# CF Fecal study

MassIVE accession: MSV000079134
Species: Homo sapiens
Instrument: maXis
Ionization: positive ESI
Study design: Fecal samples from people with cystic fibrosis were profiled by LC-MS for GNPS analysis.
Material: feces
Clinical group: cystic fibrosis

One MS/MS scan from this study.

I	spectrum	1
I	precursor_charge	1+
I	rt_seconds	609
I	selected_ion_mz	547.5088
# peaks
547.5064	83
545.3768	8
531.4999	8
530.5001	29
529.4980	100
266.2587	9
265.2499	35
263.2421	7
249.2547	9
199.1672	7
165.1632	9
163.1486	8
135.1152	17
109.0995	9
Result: Composition C36H67O3+; not identified further. This ion alone may not settle the call. Estimated probability 0.92.
Assigned peaks: 547.5064: C36H67O3+ precursor; 529.4980: C36H65O2+ (H2O lost); 165.1632: C12H21+; 163.1486: C12H19+
